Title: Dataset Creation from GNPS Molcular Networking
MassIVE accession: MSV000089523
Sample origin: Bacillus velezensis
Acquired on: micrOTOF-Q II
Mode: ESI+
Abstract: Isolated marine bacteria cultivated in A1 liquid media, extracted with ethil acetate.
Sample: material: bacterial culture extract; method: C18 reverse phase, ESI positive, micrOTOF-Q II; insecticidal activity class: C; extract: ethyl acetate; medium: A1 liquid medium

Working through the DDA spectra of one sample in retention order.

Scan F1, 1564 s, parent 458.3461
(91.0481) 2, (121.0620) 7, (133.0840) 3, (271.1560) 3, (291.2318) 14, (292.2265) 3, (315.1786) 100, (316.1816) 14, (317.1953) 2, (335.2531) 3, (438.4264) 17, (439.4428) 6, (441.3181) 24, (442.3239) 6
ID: Likely formula C25H44O6 ([M+NH4]+, ion C25H48NO6+). Confidence 0.91.
Fragment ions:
  315.1786 = C16H27O6+
  441.3181 = C25H45O6+ loss of NH3
Structure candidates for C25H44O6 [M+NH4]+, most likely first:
  CCCCCCC(C)(C)c1ccc(OCCOCCOCCOCCOCCO)cc1 0.26
  CCCCCCCCCc1ccc(OCCOCCOCCOCCOCCO)cc1 0.11
  CCCCCC(C)(CC)c1ccc(OCCOCCOCCOCCOCCO)cc1 0.04
  other 0.59

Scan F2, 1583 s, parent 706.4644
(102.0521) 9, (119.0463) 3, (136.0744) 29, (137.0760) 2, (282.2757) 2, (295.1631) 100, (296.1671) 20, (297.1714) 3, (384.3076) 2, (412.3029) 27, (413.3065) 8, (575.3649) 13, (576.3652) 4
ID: Likely formula C38H63N3O9 ([M+H]+, ion C38H64N3O9+). Likely class: Polypeptides. Confidence 0.99.
Fragment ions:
  136.0744 = C8H10NO+
  295.1631 = C15H23N2O4+

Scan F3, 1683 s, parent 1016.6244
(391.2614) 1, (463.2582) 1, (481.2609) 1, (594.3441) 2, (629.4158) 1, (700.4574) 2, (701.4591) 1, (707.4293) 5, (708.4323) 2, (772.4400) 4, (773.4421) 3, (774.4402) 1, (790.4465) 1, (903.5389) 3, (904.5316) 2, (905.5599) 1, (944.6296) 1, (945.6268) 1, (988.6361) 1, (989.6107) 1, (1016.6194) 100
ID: Level 3: related to the [M+Na]+ ion of Surfactin B, CC(C)CCCCCCCCC1CC(=O)NC(CCC(=O)O)C(=O)NC(CC(C)C)C(=O)NC(CC(C)C)C(=O)NC(C(C)C)C(=O)NC(CC(=O)O)C(=O)NC(CC(C)C)C(=O)NC(CC(C)C)C(=O)O1, with -C2H4 (-28.0313 Da). That gives C50H87N7O13 ([M+Na]+). The formula is firmer than the structure.

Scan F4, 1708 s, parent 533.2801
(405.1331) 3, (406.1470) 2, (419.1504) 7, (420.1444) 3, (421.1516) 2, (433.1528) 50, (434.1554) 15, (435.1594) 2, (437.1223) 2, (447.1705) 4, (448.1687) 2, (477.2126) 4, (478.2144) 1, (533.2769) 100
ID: Putatively 2-Anilino-3-methyl-6-(dibutylamino)fluoran (C35H36N2O3, [M+H]+): CCCCN(CCCC)c1ccc2c(c1)Oc1cc(C)c(Nc3ccccc3)cc1C21OC(=O)c2ccccc21.
Fragment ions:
  433.1528 = C28H21N2O3+
  447.1705 = C29H23N2O3+ loss of C6H14
  477.2126 = C31H29N2O3+ loss of C4H8
  533.2769 = C35H37N2O3+ precursor

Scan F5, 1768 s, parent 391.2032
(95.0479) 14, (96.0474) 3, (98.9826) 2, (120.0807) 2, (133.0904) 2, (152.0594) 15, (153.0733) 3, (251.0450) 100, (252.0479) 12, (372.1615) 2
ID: Likely formula C22H31O4P ([M+H]+, ion C22H32O4P+). Likely class: Organic phosphoric acids and derivatives. Confidence 0.95.
Fragment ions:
  95.0479 = C6H7O+
  251.0450 = C12H12O4P+
Structure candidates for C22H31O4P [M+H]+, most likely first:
  Isodecyl diphenyl phosphate, CC(C)CCCCCCCOP(=O)(Oc1ccccc1)Oc1ccccc1 0.30
  decyl diphenyl phosphate, CCCCCCCCCCOP(=O)(Oc1ccccc1)Oc1ccccc1 0.07
  3-ethyloctan-3-yl diphenyl phosphate, CCCCCC(CC)(CC)OP(=O)(Oc1ccccc1)Oc1ccccc1 0.05
  3,7-dimethyloctyl diphenyl phosphate, CC(C)CCCC(C)CCOP(=O)(Oc1ccccc1)Oc1ccccc1 0.03
  other 0.55

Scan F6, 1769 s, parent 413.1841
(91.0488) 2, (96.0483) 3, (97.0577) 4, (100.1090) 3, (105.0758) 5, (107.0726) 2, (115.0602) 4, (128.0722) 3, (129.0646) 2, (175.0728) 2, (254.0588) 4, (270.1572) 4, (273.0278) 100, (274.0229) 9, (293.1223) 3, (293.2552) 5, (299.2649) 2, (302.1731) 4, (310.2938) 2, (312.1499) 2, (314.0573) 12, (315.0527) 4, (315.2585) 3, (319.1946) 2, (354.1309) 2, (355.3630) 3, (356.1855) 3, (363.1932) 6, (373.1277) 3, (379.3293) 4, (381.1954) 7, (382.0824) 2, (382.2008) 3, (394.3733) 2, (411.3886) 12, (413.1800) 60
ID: Likely formula C22H31O4P ([M+Na]+, ion C22H31NaO4P+). Likely class: Organic phosphoric acids and derivatives. This ion alone may not settle the call. Confidence 0.91.
Fragment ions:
  273.0278 = C12H11NaO4P+
  413.1800 = C22H31NaO4P+ precursor

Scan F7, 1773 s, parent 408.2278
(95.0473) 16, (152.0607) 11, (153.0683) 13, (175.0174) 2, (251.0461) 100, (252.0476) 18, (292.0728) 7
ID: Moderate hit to Isodecyl diphenyl phosphate, c1ccccc1OP(=O)(OCCCCCCCC(C)C)Oc1ccccc1; C22H31O4P as [M+NH4]+. The formula is firmer than the structure.
Fragment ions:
  95.0473 = C6H7O+
  251.0461 = C12H12O4P+

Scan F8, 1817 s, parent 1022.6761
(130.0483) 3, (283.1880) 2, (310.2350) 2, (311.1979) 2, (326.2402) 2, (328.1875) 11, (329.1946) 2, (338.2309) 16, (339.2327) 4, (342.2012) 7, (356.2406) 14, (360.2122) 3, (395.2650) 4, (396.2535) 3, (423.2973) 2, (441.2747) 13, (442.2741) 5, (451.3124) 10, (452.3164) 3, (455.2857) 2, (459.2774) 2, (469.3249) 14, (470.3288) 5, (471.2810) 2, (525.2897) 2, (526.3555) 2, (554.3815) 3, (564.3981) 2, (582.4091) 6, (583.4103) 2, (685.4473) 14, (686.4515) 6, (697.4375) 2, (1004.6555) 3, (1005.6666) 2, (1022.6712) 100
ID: Surfactin B, CC(C)CCCCCCCCC1CC(=O)NC(CCC(=O)O)C(=O)NC(CC(C)C)C(=O)NC(CC(C)C)C(=O)NC(C(C)C)C(=O)NC(CC(=O)O)C(=O)NC(CC(C)C)C(=O)NC(CC(C)C)C(=O)O1 or a close isomer (C52H91N7O13, [M+H]+). Confidence 0.92.
Fragment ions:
  1004.6555 = C52H90N7O12+ loss of H2O
  1022.6712 = C52H92N7O13+ precursor
Structure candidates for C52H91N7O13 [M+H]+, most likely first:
  CCC(C)C1NC(=O)C(CC(C)C)NC(=O)C(CC(=O)O)NC(=O)C(C(C)C)NC(=O)C(CC(C)C)NC(=O)C(CC(C)C)NC(=O)C(CCC(=O)O)NC(=O)CC(CCCCCCCCC(C)C)OC1=O 0.09
  Surfactin B, CC(C)CCCCCCCCC1CC(=O)NC(CCC(=O)O)C(=O)NC(CC(C)C)C(=O)NC(CC(C)C)C(=O)NC(C(C)C)C(=O)NC(CC(=O)O)C(=O)NC(CC(C)C)C(=O)NC(CC(C)C)C(=O)O1 0.07
  Surfactin, CCCCCCCCCCCC1CC(=O)NC(CCC(=O)O)C(=O)NC(CC(C)C)C(=O)NC(CC(C)C)C(=O)NC(C(C)C)C(=O)NC(CC(=O)O)C(=O)NC(CC(C)C)C(=O)NC(CC(C)C)C(=O)O1 0.03
  other 0.81

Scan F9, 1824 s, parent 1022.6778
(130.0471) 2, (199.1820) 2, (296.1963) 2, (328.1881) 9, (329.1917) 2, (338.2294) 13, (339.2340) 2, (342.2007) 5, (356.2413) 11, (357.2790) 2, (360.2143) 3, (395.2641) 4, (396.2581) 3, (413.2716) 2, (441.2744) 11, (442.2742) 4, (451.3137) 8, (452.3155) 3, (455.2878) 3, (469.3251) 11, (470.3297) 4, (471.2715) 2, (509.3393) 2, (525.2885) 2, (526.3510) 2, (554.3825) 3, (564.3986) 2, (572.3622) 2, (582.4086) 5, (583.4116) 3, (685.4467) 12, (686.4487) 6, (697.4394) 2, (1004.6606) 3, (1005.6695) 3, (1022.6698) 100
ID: Surfactin B, CC(C)CCCCCCCCC1CC(=O)NC(CCC(=O)O)C(=O)NC(CC(C)C)C(=O)NC(CC(C)C)C(=O)NC(C(C)C)C(=O)NC(CC(=O)O)C(=O)NC(CC(C)C)C(=O)NC(CC(C)C)C(=O)O1 or a close isomer (C52H91N7O13, [M+H]+). Likely class: Peptidomimetics. Confidence 0.92.
Fragment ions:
  357.2790 = C24H37O2+
  1004.6606 = C52H90N7O12+ loss of H2O
  1022.6698 = C52H92N7O13+ precursor
Structure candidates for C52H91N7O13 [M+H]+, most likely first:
  CCC(C)C1NC(=O)C(CC(C)C)NC(=O)C(CC(=O)O)NC(=O)C(C(C)C)NC(=O)C(CC(C)C)NC(=O)C(CC(C)C)NC(=O)C(CCC(=O)O)NC(=O)CC(CCCCCCCCC(C)C)OC1=O 0.09
  Surfactin B, CC(C)CCCCCCCCC1CC(=O)NC(CCC(=O)O)C(=O)NC(CC(C)C)C(=O)NC(CC(C)C)C(=O)NC(C(C)C)C(=O)NC(CC(=O)O)C(=O)NC(CC(C)C)C(=O)NC(CC(C)C)C(=O)O1 0.07
  Surfactin, CCCCCCCCCCCC1CC(=O)NC(CCC(=O)O)C(=O)NC(CC(C)C)C(=O)NC(CC(C)C)C(=O)NC(C(C)C)C(=O)NC(CC(=O)O)C(=O)NC(CC(C)C)C(=O)NC(CC(C)C)C(=O)O1 0.03
  other 0.81

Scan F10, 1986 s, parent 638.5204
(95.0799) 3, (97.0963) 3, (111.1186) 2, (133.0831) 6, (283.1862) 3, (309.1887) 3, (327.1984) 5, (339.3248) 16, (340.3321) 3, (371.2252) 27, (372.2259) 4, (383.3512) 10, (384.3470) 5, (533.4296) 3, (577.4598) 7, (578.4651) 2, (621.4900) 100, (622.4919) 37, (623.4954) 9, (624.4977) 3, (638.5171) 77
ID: Composition C34H72NO9+; not identified further. Confidence 0.94.
Fragment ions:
  327.1984 = C14H31O8+
  339.3248 = C22H43O2+
  371.2252 = C16H35O9+
  577.4598 = C32H65O8+ loss of C2H7NO
  621.4900 = C34H69O9+ loss of NH3
  638.5171 = C34H72NO9+ precursor

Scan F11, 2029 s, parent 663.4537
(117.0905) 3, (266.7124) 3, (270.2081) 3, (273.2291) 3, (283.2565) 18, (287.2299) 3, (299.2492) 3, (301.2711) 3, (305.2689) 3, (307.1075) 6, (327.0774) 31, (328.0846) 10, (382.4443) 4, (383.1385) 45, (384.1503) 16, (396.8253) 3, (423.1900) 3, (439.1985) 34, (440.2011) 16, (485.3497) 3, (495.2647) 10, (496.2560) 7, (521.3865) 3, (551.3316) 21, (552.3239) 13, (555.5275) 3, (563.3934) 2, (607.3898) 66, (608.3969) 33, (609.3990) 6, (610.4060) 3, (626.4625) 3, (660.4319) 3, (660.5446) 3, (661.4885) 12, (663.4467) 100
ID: Level 3: C42H63O4P | [M+H]+ | Tris(2,4-di-tert-butylphenyl)phosphate or isomer | CC(C)(C)c1ccc(OP(=O)(Oc2ccc(C(C)(C)C)cc2C(C)(C)C)Oc2ccc(C(C)(C)C)cc2C(C)(C)C)c(C(C)(C)C)c1.
Fragment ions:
  383.1385 = C22H24O4P+
  495.2647 = C30H40O4P+
  551.3316 = C34H48O4P+
  607.3898 = C38H56O4P+ loss of C4H8
  663.4467 = C42H64O4P+ precursor

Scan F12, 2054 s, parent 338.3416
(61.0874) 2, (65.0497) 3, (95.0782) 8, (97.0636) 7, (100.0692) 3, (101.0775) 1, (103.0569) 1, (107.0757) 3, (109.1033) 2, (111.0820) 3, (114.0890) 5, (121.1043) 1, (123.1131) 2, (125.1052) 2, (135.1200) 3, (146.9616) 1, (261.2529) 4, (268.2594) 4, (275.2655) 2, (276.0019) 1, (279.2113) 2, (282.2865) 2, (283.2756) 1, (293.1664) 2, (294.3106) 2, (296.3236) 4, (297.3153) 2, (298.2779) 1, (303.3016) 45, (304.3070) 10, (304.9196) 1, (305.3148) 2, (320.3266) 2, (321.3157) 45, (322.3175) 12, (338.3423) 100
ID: Composition C22H44NO+; not identified further. Confidence 0.97.
Fragment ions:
  97.0636 = C6H9O+
  114.0890 = C6H12NO+
  268.2594 = C17H34NO+ loss of C5H10
  297.3153 = C20H41O+ loss of C2H3N
  303.3016 = C22H39+ loss of H2O + NH3
  320.3266 = C22H42N+ loss of H2O
  321.3157 = C22H41O+ loss of NH3
  338.3423 = C22H44NO+ precursor
